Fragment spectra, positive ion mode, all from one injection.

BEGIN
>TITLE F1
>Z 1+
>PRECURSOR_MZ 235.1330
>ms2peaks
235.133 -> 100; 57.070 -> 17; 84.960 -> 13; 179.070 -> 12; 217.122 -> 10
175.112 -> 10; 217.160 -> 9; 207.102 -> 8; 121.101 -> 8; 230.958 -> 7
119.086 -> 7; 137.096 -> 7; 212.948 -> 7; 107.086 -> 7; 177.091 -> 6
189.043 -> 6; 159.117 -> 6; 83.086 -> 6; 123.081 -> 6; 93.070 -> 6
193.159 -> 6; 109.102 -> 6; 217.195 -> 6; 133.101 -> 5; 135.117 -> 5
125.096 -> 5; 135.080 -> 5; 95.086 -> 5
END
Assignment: Composition C14H19O3+; not identified further. It comes off at 5.0 min.
Peak formulas, by exact mass: 235.133: precursor; 217.122: C14H17O2+ loss of H2O; 207.102: C12H15O3+ loss of C2H4; 179.070: C10H11O3+ loss of C4H8; 177.091: C11H13O2+ loss of C3H6O; 175.112: C12H15O+ loss of C2H4O2; 159.117: C12H15+ loss of C2H4O3; 137.096: C9H13O+ loss of C5H6O2; 135.117: C10H15+; 135.080: C9H11O+; 133.101: C10H13+; 125.096: C8H13O+; 123.081: C8H11O+; 121.101: C9H13+; 119.086: C9H11+; 109.102: C8H13+; 107.086: C8H11+; 95.086: C7H11+; 93.070: C7H9+; 83.086: C6H11+; 57.070: C4H9+
Structure candidates for C14H18O3 [M+H]+, most likely first: CC(C)=CCC1C(C)=CCC2C(=O)OC(=O)C21 (0.07); CC(C)=CC1C=C(C)C(C)C2C(=O)OC(=O)C12 (0.05); none of these (0.88)

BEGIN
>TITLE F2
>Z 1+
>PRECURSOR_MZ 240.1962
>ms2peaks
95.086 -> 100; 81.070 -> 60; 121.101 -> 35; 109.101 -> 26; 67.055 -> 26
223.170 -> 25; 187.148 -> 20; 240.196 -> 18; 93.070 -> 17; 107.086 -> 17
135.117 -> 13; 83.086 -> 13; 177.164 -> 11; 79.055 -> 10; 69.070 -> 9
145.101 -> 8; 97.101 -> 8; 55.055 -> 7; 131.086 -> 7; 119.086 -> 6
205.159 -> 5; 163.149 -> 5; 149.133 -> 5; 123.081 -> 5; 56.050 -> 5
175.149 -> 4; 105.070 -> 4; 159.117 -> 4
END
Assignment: Composition C14H26NO2+; not identified further. It comes off at 4.9 min.
Peak formulas, by exact mass: 240.196: precursor; 223.170: C14H23O2+ loss of NH3; 205.159: C14H21O+ loss of H2O + NH3; 187.148: C14H19+ loss of 2 H2O + NH3; 177.164: C13H21+ loss of CH5NO2; 175.149: C13H19+ loss of CH7NO2; 163.149: C12H19+ loss of C2H7NO2; 159.117: C12H15+ loss of C2H11NO2; 149.133: C11H17+ loss of C3H9NO2; 145.101: C11H13+ loss of C3H13NO2; 135.117: C10H15+; 131.086: C10H11+; 123.081: C8H11O+; 121.101: C9H13+; 119.086: C9H11+; 109.101: C8H13+; 107.086: C8H11+; 105.070: C8H9+; 97.101: C7H13+; 95.086: C7H11+; 93.070: C7H9+; 83.086: C6H11+; 81.070: C6H9+; 79.055: C6H7+; 69.070: C5H9+; 67.055: C5H7+; 55.055: C4H7+

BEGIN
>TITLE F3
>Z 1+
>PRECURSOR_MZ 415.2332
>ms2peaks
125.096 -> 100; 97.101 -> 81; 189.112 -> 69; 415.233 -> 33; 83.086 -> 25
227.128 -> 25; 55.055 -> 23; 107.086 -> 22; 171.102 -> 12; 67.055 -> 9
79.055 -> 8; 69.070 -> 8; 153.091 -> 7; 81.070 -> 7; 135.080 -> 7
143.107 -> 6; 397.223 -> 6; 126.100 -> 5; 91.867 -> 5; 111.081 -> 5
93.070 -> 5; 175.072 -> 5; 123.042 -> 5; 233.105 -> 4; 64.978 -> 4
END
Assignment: Composition C21H35O8+; not identified further. It comes off at 4.6 min.
Peak formulas, by exact mass: 415.233: precursor; 397.223: C21H33O7+ loss of H2O; 227.128: C12H19O4+; 189.112: C9H17O4+; 171.102: C9H15O3+; 153.091: C9H13O2+; 143.107: C8H15O2+; 135.080: C9H11O+; 125.096: C8H13O+; 111.081: C7H11O+; 107.086: C8H11+; 97.101: C7H13+; 93.070: C7H9+; 83.086: C6H11+; 81.070: C6H9+; 79.055: C6H7+; 69.070: C5H9+; 67.055: C5H7+; 55.055: C4H7+

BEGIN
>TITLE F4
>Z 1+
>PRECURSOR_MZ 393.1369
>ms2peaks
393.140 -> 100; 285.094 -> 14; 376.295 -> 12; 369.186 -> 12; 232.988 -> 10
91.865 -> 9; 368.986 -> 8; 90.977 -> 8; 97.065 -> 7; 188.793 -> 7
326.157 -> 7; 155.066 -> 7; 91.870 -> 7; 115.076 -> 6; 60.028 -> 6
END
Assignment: No annotation. It comes off at 3.8 min.

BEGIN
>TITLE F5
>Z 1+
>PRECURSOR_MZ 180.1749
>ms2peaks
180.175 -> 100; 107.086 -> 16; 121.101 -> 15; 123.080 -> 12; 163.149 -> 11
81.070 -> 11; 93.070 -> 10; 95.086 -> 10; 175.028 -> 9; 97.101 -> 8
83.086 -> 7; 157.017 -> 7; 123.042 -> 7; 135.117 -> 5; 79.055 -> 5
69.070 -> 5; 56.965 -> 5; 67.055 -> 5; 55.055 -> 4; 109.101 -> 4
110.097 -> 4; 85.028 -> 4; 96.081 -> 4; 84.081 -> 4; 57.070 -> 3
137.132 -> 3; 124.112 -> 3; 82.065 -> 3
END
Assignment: Composition C12H22N+; not identified further. May be an in-source fragment. It comes off at 4.3 min.
Peak formulas, by exact mass: 180.175: precursor; 163.149: C12H19+ loss of NH3; 137.132: C10H17+ loss of C2H5N; 135.117: C10H15+ loss of C2H7N; 124.112: C8H14N+ loss of C4H8; 121.101: C9H13+ loss of C3H9N; 110.097: C7H12N+ loss of C5H10; 109.101: C8H13+ loss of C4H9N; 107.086: C8H11+ loss of C4H11N; 97.101: C7H13+ loss of C5H9N; 96.081: C6H10N+ loss of C6H12; 95.086: C7H11+ loss of C5H11N; 93.070: C7H9+ loss of C5H13N; 84.081: C5H10N+ loss of C7H12; 83.086: C6H11+ loss of C6H11N; 82.065: C5H8N+ loss of C7H14; 81.070: C6H9+ loss of C6H13N; 79.055: C6H7+; 69.070: C5H9+; 67.055: C5H7+; 57.070: C4H9+; 55.055: C4H7+

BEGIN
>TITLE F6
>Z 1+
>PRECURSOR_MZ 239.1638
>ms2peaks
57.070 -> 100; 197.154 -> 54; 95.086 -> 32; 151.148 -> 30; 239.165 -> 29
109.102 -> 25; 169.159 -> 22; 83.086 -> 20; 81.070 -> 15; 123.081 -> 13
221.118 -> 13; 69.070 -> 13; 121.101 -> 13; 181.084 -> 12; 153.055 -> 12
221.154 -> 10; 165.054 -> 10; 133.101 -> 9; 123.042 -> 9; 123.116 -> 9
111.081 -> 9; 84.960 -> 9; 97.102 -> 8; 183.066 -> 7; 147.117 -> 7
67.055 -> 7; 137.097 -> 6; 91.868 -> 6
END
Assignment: Composition C14H23O3+; not identified further. It comes off at 5.0 min.
Peak formulas, by exact mass: 239.165: precursor; 221.154: C14H21O2+ loss of H2O; 197.154: C12H21O2+ loss of C2H2O; 169.159: C11H21O+ loss of C3H2O2; 153.055: C8H9O3+ loss of C6H14; 151.148: C11H19+ loss of C3H4O3; 147.117: C11H15+ loss of C3H8O3; 137.097: C9H13O+; 133.101: C10H13+; 123.116: C9H15+; 123.081: C8H11O+; 121.101: C9H13+; 111.081: C7H11O+; 109.102: C8H13+; 97.102: C7H13+; 95.086: C7H11+; 83.086: C6H11+; 81.070: C6H9+; 69.070: C5H9+; 67.055: C5H7+; 57.070: C4H9+

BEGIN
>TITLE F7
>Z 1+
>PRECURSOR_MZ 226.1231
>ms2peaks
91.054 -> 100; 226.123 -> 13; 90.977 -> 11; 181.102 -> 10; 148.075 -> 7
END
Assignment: Composition C15H16NO+; not identified further. It comes off at 5.0 min.
Peak formulas, by exact mass: 226.123: precursor; 181.102: C14H13+ loss of CH3NO; 148.075: C9H10NO+ loss of C6H6; 91.054: C7H7+

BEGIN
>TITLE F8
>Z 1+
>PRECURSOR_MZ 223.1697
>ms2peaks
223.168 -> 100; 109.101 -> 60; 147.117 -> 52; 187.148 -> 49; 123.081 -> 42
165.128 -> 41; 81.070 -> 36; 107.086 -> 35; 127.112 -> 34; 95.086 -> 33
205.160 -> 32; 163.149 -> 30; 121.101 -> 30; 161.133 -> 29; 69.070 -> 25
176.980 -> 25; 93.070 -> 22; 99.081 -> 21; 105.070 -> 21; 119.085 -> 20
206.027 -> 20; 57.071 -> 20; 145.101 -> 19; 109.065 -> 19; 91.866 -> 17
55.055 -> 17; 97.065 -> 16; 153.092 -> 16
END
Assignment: Not annotated. It comes off at 4.4 min.

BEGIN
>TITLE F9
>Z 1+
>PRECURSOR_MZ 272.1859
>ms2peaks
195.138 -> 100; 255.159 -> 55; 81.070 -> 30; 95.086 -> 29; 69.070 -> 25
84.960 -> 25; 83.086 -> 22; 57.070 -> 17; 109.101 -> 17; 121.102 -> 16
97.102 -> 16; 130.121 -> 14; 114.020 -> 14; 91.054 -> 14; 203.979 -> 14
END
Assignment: Composition C14H26NO4+; not identified further. It comes off at 4.7 min.
Peak formulas, by exact mass: 255.159: C14H23O4+ loss of NH3; 195.138: C12H19O2+ loss of C2H7NO2; 121.102: C9H13+; 109.101: C8H13+; 97.102: C7H13+; 95.086: C7H11+; 91.054: C7H7+; 83.086: C6H11+; 81.070: C6H9+; 69.070: C5H9+; 57.070: C4H9+

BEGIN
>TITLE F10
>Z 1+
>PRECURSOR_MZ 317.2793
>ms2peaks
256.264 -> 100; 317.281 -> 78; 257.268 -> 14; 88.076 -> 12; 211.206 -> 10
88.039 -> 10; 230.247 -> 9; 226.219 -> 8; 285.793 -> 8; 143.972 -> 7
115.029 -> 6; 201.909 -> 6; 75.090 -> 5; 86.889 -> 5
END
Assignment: Composition C17H37N2O3+; not identified further. It comes off at 5.0 min.
Peak formulas, by exact mass: 317.281: precursor; 256.264: C16H34NO+ loss of CH3NO2; 211.206: C14H27O+; 88.076: C4H10NO+; 88.039: C3H6NO2+
Structure candidates for C17H36N2O3 [M+H]+, most likely first: CCCCCCCCCCCCN(CCO)CCOC(N)=O (in silico) (0.11); none of these (0.89)

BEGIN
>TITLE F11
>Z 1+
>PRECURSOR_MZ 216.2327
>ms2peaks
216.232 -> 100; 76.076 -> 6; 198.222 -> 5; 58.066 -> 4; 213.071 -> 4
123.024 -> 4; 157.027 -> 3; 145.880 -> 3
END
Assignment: Composition C13H30NO+; not identified further. It comes off at 4.4 min.
Peak formulas, by exact mass: 216.232: precursor; 198.222: C13H28N+ loss of H2O; 76.076: C3H10NO+; 58.066: C3H8N+
Structure candidates for C13H29NO [M+H]+, most likely first: 2-[decyl(methyl)amino]ethanol, CCCCCCCCCCN(C)CCO (0.20); none of these (0.80)

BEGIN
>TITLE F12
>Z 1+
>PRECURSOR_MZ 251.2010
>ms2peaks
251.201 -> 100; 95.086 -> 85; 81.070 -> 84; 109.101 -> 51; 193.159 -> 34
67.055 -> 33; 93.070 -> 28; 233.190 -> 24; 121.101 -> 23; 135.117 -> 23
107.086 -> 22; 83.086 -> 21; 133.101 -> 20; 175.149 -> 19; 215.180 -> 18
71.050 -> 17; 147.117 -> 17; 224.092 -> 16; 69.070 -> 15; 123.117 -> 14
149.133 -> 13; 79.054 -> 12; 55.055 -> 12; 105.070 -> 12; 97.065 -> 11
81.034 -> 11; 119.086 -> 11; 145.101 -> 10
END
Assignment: Composition C16H27O2+; not identified further. Class: Fatty Acyls. It comes off at 4.9 min.
Peak formulas, by exact mass: 251.201: precursor; 233.190: C16H25O+ loss of H2O; 215.180: C16H23+ loss of 2 H2O; 193.159: C13H21O+ loss of C3H6O; 175.149: C13H19+ loss of C3H8O2; 149.133: C11H17+; 147.117: C11H15+; 135.117: C10H15+; 133.101: C10H13+; 123.117: C9H15+; 121.101: C9H13+; 119.086: C9H11+; 109.101: C8H13+; 107.086: C8H11+; 105.070: C8H9+; 97.065: C6H9O+; 95.086: C7H11+; 93.070: C7H9+; 83.086: C6H11+; 81.070: C6H9+; 81.034: C5H5O+; 79.054: C6H7+; 71.050: C4H7O+; 69.070: C5H9+; 67.055: C5H7+; 55.055: C4H7+

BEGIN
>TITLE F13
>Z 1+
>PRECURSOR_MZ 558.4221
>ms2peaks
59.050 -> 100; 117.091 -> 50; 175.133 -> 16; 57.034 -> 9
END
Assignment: C27H56O10, seen as [M+NH4]+; assigned to PPG (9), CC(O)COC(C)COC(C)COC(C)COC(C)COC(C)COC(C)COC(C)COC(C)CO. Class: Organooxygen compounds. It comes off at 4.9 min.
Peak formulas, by exact mass: 175.133: C9H19O3+; 117.091: C6H13O2+; 59.050: C3H7O+; 57.034: C3H5O+
Structure candidates for C27H56O10 [M+NH4]+, most likely first: PPG (9), CC(O)COC(C)COC(C)COC(C)COC(C)COC(C)COC(C)COC(C)COC(C)CO (0.97); none of these (0.03)

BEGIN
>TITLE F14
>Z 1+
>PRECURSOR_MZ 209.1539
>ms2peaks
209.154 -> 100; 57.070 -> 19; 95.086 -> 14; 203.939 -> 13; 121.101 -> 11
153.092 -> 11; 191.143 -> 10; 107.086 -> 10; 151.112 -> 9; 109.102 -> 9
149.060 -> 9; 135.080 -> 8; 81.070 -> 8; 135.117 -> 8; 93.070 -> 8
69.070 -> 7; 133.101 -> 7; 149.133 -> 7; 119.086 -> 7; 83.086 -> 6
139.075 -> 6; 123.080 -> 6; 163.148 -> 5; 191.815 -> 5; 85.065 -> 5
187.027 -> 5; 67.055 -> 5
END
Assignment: Composition C13H21O2+; not identified further. It comes off at 4.9 min.
Peak formulas, by exact mass: 209.154: precursor; 191.143: C13H19O+ loss of H2O; 163.148: C12H19+ loss of CH2O2; 153.092: C9H13O2+ loss of C4H8; 151.112: C10H15O+ loss of C3H6O; 149.133: C11H17+ loss of C2H4O2; 135.117: C10H15+ loss of C3H6O2; 135.080: C9H11O+ loss of C4H10O; 133.101: C10H13+ loss of C3H8O2; 123.080: C8H11O+ loss of C5H10O; 121.101: C9H13+ loss of C4H8O2; 119.086: C9H11+ loss of C4H10O2; 109.102: C8H13+; 107.086: C8H11+; 95.086: C7H11+; 93.070: C7H9+; 85.065: C5H9O+; 83.086: C6H11+; 81.070: C6H9+; 69.070: C5H9+; 67.055: C5H7+; 57.070: C4H9+
Structure candidates for C13H20O2 [M+H]+, most likely first: CC(=O)C=CC12OC1(C)CCCC2(C)C (0.14); none of these (0.86)

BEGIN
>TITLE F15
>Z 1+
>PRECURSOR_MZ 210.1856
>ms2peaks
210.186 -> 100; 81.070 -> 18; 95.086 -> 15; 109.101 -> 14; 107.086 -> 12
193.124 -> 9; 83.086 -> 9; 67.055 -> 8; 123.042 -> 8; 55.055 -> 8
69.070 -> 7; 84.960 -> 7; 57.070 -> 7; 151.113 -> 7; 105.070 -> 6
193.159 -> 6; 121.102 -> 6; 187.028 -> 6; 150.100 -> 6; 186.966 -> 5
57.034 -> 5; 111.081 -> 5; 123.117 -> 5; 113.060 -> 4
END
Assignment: Composition C13H24NO+; not identified further. It comes off at 4.3 min.
Peak formulas, by exact mass: 210.186: precursor; 193.159: C13H21O+ loss of NH3; 151.113: C10H15O+ loss of C3H9N; 123.117: C9H15+ loss of C4H9NO; 121.102: C9H13+ loss of C4H11NO; 111.081: C7H11O+ loss of C6H13N; 109.101: C8H13+; 107.086: C8H11+; 105.070: C8H9+; 95.086: C7H11+; 83.086: C6H11+; 81.070: C6H9+; 69.070: C5H9+; 67.055: C5H7+; 57.070: C4H9+; 57.034: C3H5O+; 55.055: C4H7+

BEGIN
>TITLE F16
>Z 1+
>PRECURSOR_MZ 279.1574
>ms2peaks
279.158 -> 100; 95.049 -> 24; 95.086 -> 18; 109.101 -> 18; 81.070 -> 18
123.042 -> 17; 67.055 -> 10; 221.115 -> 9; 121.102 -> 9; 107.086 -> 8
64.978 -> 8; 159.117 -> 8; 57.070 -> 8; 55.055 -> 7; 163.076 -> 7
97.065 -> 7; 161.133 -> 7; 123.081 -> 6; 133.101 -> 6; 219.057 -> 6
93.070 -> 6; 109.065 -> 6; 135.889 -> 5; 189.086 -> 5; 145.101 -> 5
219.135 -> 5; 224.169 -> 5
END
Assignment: Composition C14H24NaO4+; not identified further. Another ion of the same compound would help confirm this. It comes off at 4.9 min.
Peak formulas, by exact mass: 279.158: precursor; 221.115: C11H18NaO3+ loss of C3H6O; 219.135: C12H20NaO2+ loss of C2H4O2; 161.133: C12H17+; 159.117: C12H15+; 145.101: C11H13+; 133.101: C10H13+; 123.081: C8H11O+; 123.042: C5H8NaO2+; 121.102: C9H13+; 109.101: C8H13+; 109.065: C7H9O+; 107.086: C8H11+; 97.065: C6H9O+; 95.086: C7H11+; 95.049: C6H7O+; 93.070: C7H9+; 81.070: C6H9+; 67.055: C5H7+; 57.070: C4H9+; 55.055: C4H7+

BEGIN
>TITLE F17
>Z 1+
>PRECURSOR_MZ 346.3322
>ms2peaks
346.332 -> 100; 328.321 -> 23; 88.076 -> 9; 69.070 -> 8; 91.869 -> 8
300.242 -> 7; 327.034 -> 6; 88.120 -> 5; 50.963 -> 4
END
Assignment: Composition C20H44NO3+; not identified further. It comes off at 4.7 min.
Peak formulas, by exact mass: 346.332: precursor; 328.321: C20H42NO2+ loss of H2O; 88.076: C4H10NO+; 69.070: C5H9+

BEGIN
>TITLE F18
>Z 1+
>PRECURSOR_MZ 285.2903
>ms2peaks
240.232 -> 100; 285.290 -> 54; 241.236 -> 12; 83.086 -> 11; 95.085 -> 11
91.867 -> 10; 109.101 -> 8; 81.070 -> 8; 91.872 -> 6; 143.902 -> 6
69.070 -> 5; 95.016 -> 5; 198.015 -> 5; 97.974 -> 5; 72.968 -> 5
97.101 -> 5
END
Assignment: C17H37N2O+; most likely C17H36N2O as [M+H]+. No structure assigned. It comes off at 5.1 min.
Peak formulas, by exact mass: 285.290: precursor; 240.232: C15H30NO+ loss of C2H7N; 109.101: C8H13+; 97.101: C7H13+; 95.085: C7H11+; 83.086: C6H11+; 81.070: C6H9+; 69.070: C5H9+
Structure candidates for C17H36N2O [M+H]+, most likely first: N-[3-(Dimethylamino)propyl]dodecanamide, CCCCCCCCCCCC(=O)NCCCN(C)C (0.11); none of these (0.89)

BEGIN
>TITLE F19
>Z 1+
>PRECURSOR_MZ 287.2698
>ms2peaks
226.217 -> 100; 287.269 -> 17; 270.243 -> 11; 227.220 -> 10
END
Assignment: C16H35N2O2+; most likely C16H34N2O2 as [M+H]+. No structure assigned. It comes off at 4.9 min.
Peak formulas, by exact mass: 287.269: precursor; 270.243: C16H32NO2+ loss of NH3; 226.217: C14H28NO+ loss of C2H7NO
Structure candidates for C16H34N2O2 [M+H]+, most likely first: N-[2-(2-hydroxyethylamino)ethyl]dodecanamide, CCCCCCCCCCCC(=O)NCCNCCO (0.46); none of these (0.54)

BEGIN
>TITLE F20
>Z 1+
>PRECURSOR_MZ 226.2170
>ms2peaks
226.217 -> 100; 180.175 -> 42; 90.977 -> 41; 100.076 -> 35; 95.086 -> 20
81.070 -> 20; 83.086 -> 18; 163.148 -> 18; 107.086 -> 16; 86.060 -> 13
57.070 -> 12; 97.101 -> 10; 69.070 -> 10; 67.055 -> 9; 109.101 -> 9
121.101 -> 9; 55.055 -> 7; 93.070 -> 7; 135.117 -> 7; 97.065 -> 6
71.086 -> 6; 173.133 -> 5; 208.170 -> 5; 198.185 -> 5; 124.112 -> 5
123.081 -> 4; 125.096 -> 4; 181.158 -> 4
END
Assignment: Composition C14H28NO+; not identified further. It comes off at 4.4 min.
Peak formulas, by exact mass: 226.217: precursor; 198.185: C12H24NO+ loss of C2H4; 181.158: C12H21O+ loss of C2H7N; 180.175: C12H22N+ loss of C2H6O; 163.148: C12H19+ loss of C2H9NO; 125.096: C8H13O+; 124.112: C8H14N+; 123.081: C8H11O+; 121.101: C9H13+; 109.101: C8H13+; 107.086: C8H11+; 100.076: C5H10NO+; 97.101: C7H13+; 97.065: C6H9O+; 95.086: C7H11+; 93.070: C7H9+; 86.060: C4H8NO+; 83.086: C6H11+; 81.070: C6H9+; 71.086: C5H11+; 69.070: C5H9+; 67.055: C5H7+; 57.070: C4H9+; 55.055: C4H7+

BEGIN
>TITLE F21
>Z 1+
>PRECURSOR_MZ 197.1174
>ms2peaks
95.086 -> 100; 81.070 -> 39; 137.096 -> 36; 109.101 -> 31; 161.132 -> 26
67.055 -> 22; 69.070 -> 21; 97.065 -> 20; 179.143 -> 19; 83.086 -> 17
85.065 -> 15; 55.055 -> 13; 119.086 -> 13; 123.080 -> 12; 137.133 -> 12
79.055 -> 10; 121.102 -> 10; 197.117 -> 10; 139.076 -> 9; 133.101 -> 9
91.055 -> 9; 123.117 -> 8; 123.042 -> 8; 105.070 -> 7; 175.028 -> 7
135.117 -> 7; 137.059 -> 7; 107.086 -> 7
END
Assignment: Composition C11H17O3+; not identified further. It comes off at 4.1 min.
Peak formulas, by exact mass: 197.117: precursor; 139.076: C8H11O2+ loss of C3H6O; 137.096: C9H13O+ loss of C2H4O2; 137.059: C8H9O2+ loss of C3H8O; 135.117: C10H15+ loss of CH2O3; 133.101: C10H13+ loss of CH2O2 + H2O; 123.117: C9H15+ loss of C2H2O3; 123.080: C8H11O+ loss of C3H6O2; 121.102: C9H13+ loss of C2H4O3; 119.086: C9H11+ loss of C2H6O3; 109.101: C8H13+ loss of C3H4O3; 107.086: C8H11+ loss of C3H6O3; 105.070: C8H9+ loss of C3H8O3; 97.065: C6H9O+; 95.086: C7H11+; 91.055: C7H7+; 85.065: C5H9O+; 83.086: C6H11+; 81.070: C6H9+; 79.055: C6H7+; 69.070: C5H9+; 67.055: C5H7+; 55.055: C4H7+

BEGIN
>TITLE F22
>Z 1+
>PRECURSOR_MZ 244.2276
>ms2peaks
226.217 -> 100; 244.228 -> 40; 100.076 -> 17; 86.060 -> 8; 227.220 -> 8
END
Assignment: C14H30NO2+; most likely C14H29NO2 as [M+H]+. No structure assigned. It comes off at 4.4 min.
Peak formulas, by exact mass: 244.228: precursor; 226.217: C14H28NO+ loss of H2O; 100.076: C5H10NO+; 86.060: C4H8NO+

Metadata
Acquired on: Q Exactive
This injection: run type: blank; method: C18 RP, positive, Q Exactive
Title: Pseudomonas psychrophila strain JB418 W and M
Tags: bacteria, cheese culture
